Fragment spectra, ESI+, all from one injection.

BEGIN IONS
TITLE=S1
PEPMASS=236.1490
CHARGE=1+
86.0987 12
98.0603 7 C5H8NO+
110.0697 8
127.0381 10 C6H7O3+
128.1089 11
137.0958 6 C9H13O+ (CH9NO4 lost)
143.0552 8
156.1027 12 C8H14NO2+ (C2H8O3 lost)
158.1170 14 C8H16NO2+ (C2H6O3 lost)
182.1143 8
200.1281 37 C10H18NO3+ (2 H2O lost)
201.1296 6
218.1388 100 C10H20NO4+ (H2O lost)
219.1427 10
END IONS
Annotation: C10H22NO5+; most likely C10H21NO5 as [M+H]+. No structure assigned. tR 0.3 min.

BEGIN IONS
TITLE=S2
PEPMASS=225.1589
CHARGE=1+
95.0623 7
96.0683 23
105.0692 6 C8H9+
107.0860 6 C8H11+
109.0728 15
147.0788 6
179.1542 41 C11H19N2+ (CH2O2 lost)
207.1498 100 C12H19N2O+ (H2O lost)
208.1505 14
225.1599 12 precursor
END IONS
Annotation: C12H21N2O2+; most likely C12H20N2O2 as [M+H]+. No structure assigned. tR 2.9 min.
Chance of each structure for C12H20N2O2 [M+H]+: 0.50 8-(1-methylimidazol-2-yl)octanoic acid, Cn1ccnc1CCCCCCCC(=O)O; 0.50 other

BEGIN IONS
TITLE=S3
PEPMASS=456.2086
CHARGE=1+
86.0967 9 C5H12N+
132.1021 18 C6H14NO2+
144.1007 8
145.0507 9
210.1124 16 C11H16NO3+
212.1287 9 C11H18NO3+
230.1389 31 C11H20NO4+
231.1450 8
240.1221 9 C12H18NO4+
248.1503 7 C11H22NO5+
258.1318 58
276.1436 100 C12H22NO6+
277.1478 22
392.1906 8 C17H30NO9+ (CH2O2 + H2O lost)
END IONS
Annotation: C18H34NO12+; most likely C18H33NO12 as [M+H]+. No structure assigned. tR 0.4 min.
Chance of each structure for C18H33NO12 [M+H]+: 0.23 CC(C)CC(NCC1(O)OCC(O)C(OC2OC(CO)C(O)C(O)C2O)C1O)C(=O)O; 0.13 CC(C)CC(NCC1(O)OC(CO)C(OC2OC(CO)C(O)C(O)C2O)C1O)C(=O)O; 0.64 other

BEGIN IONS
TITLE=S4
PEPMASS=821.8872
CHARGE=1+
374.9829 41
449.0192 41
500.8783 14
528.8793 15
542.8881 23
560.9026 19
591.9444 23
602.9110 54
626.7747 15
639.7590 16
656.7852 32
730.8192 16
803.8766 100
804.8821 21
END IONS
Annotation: Level 3: C19H26I3N3O9 | [M+H]+ | Iohexol or isomer | CC(=O)N(CC(O)CO)c1c(I)c(C(=O)NCC(O)CO)c(I)c(C(=O)NCC(O)CO)c1I. tR 0.4 min.

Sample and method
Mass spectrometer: maXis
Study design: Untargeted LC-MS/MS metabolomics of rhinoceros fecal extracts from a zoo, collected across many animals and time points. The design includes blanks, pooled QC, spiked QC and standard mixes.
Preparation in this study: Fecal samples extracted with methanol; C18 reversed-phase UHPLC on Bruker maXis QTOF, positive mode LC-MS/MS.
This injection: method: C18 UHPLC, Bruker maXis QTOF, positive mode; run type: pooled QC
Study: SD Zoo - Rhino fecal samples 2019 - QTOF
Tags: rhino, transition, fecal metabolome
MassIVE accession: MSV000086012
